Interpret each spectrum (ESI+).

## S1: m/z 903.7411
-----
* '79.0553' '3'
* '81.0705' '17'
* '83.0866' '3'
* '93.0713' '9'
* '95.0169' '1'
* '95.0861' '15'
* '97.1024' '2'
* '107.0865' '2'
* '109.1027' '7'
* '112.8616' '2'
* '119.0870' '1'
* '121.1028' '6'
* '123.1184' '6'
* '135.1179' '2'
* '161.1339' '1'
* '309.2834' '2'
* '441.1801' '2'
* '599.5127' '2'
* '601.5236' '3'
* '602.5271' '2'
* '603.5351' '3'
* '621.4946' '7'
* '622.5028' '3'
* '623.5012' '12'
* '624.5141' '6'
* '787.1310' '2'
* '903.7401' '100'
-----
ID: C57H100NaO6+; most likely C57H100O6 as [M+Na]+. No structure assigned. Likely class: Glycerolipids. RT 6.8 min.
Assigned peaks: 79.0553 C6H7+; 81.0705 C6H9+; 83.0866 C6H11+; 95.0861 C7H11+; 97.1024 C7H13+; 107.0865 C8H11+; 135.1179 C10H15+; 161.1339 C12H17+; 601.5236 C39H69O4+; 623.5012 C39H68NaO4+; 624.5141 C41H68O4+•; 903.7401 C57H100NaO6+ (precursor)

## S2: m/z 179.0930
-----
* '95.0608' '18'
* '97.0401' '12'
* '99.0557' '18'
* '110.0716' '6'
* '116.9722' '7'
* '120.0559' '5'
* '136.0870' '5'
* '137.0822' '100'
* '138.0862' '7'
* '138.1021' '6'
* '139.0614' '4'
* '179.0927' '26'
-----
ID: Ion formula C8H11N4O+; adduct and structure open. RT 6.8 min.
Assigned peaks: 95.0608 C5H7N2+; 97.0401 C4H5N2O+; 99.0557 C4H7N2O+; 110.0716 C5H8N3+; 120.0559 C6H6N3+; 136.0870 C7H10N3+; 137.0822 C6H9N4+; 139.0614 C5H7N4O+; 179.0927 C8H11N4O+ (precursor)

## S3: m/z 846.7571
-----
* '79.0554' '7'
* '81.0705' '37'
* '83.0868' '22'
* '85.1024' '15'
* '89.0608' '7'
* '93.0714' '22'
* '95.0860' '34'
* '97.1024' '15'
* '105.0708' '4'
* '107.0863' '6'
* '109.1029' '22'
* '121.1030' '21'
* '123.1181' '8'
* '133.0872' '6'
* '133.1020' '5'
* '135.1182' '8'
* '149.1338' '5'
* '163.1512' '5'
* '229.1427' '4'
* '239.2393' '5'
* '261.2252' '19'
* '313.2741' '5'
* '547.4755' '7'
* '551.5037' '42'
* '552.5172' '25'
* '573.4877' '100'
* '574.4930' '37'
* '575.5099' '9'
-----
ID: [M+NH4]+ of TG 50:3, C53H96O6 (rule-based lipid annotation). RT 6.7 min.
Assigned peaks: 79.0554 C6H7+; 81.0705 C6H9+; 85.1024 C6H13+; 95.0860 C7H11+; 97.1024 C7H13+; 105.0708 C8H9+; 107.0863 C8H11+; 133.1020 C10H13+; 135.1182 C10H15+; 149.1338 C11H17+; 313.2741 C19H37O3+; 547.4755 C35H63O4+; 551.5037 C35H67O4+; 573.4877 C37H65O4+

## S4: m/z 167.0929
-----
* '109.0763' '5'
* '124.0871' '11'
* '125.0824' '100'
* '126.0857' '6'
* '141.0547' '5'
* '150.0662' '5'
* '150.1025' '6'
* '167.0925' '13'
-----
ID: Ion formula C7H11N4O+; adduct and structure open. Likely class: Organonitrogen compounds. RT 6.7 min.
Assigned peaks: 109.0763 C6H9N2+; 124.0871 C6H10N3+; 125.0824 C5H9N4+; 150.0662 C7H8N3O+; 167.0925 C7H11N4O+ (precursor)

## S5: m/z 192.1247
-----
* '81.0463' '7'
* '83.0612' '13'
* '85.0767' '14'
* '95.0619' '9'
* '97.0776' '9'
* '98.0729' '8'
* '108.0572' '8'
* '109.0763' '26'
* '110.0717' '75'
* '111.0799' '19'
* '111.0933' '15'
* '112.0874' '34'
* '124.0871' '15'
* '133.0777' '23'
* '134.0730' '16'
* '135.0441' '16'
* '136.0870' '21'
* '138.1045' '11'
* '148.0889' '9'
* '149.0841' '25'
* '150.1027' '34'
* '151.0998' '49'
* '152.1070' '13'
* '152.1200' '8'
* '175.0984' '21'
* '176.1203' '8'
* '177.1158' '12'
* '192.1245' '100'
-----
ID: Ion formula C9H14N5+; adduct and structure open. RT 6.7 min.
Assigned peaks: 83.0612 C4H7N2+; 85.0767 C4H9N2+; 109.0763 C6H9N2+; 110.0717 C5H8N3+; 112.0874 C5H10N3+; 124.0871 C6H10N3+; 136.0870 C7H10N3+; 150.1027 C8H12N3+; 152.1070 C7H12N4+•; 175.0984 C9H11N4+; 192.1245 C9H14N5+ (precursor)

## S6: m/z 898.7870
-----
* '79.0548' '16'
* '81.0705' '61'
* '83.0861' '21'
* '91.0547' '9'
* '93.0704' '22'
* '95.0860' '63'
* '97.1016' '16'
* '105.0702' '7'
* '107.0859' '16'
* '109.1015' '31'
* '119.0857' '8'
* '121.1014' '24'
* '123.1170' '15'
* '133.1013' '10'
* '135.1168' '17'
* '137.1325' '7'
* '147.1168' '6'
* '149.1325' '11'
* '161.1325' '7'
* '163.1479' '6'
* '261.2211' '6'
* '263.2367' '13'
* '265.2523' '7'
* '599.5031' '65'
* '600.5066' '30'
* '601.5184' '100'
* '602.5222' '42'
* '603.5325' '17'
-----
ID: triacylglycerol; TG 54:5; C57H100O6; [M+NH4]+. RT 6.7 min.
Assigned peaks: 79.0548 C6H7+; 81.0705 C6H9+; 83.0861 C6H11+; 91.0547 C7H7+; 93.0704 C7H9+; 95.0860 C7H11+; 97.1016 C7H13+; 105.0702 C8H9+; 107.0859 C8H11+; 109.1015 C8H13+; 119.0857 C9H11+; 121.1014 C9H13+; 133.1013 C10H13+; 135.1168 C10H15+; 137.1325 C10H17+; 147.1168 C11H15+; 149.1325 C11H17+; 161.1325 C12H17+; 163.1479 C12H19+; 261.2211 C18H29O+; 263.2367 C18H31O+; 265.2523 C18H33O+; 599.5031 C39H67O4+; 601.5184 C39H69O4+

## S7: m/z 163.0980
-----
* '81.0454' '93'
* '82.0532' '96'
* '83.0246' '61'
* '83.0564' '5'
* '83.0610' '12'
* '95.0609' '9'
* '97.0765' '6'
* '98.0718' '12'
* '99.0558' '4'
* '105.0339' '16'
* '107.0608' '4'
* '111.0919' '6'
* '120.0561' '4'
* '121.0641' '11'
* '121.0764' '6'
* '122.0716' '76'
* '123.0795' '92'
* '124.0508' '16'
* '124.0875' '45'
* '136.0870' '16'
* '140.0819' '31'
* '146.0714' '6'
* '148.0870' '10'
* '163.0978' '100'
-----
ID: Ion formula C8H11N4+; adduct and structure open. RT 6.7 min.
Assigned peaks: 81.0454 C4H5N2+; 83.0610 C4H7N2+; 95.0609 C5H7N2+; 97.0765 C5H9N2+; 98.0718 C4H8N3+; 107.0608 C6H7N2+; 120.0561 C6H6N3+; 121.0641 C6H7N3+•; 121.0764 C7H9N2+; 122.0716 C6H8N3+; 123.0795 C6H9N3+•; 124.0875 C6H10N3+; 136.0870 C7H10N3+; 146.0714 C8H8N3+; 163.0978 C8H11N4+ (precursor)

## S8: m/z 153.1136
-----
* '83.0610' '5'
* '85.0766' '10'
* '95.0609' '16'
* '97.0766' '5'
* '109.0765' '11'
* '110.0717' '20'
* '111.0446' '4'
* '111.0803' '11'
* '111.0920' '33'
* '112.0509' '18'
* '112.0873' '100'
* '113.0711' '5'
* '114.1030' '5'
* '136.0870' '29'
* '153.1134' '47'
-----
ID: Ion formula C7H13N4+; adduct and structure open. RT 6.7 min.
Assigned peaks: 83.0610 C4H7N2+; 85.0766 C4H9N2+; 95.0609 C5H7N2+; 97.0766 C5H9N2+; 109.0765 C6H9N2+; 110.0717 C5H8N3+; 111.0920 C6H11N2+; 112.0873 C5H10N3+; 114.1030 C5H12N3+; 136.0870 C7H10N3+; 153.1134 C7H13N4+ (precursor)

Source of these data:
Listed for the study as a whole: Homo sapiens, environmental samples
Mass spectrometer: Orbitrap (Q-Exactive)
Preparation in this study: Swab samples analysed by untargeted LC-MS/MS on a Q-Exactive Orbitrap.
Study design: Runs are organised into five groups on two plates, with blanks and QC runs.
Sample: material: swab
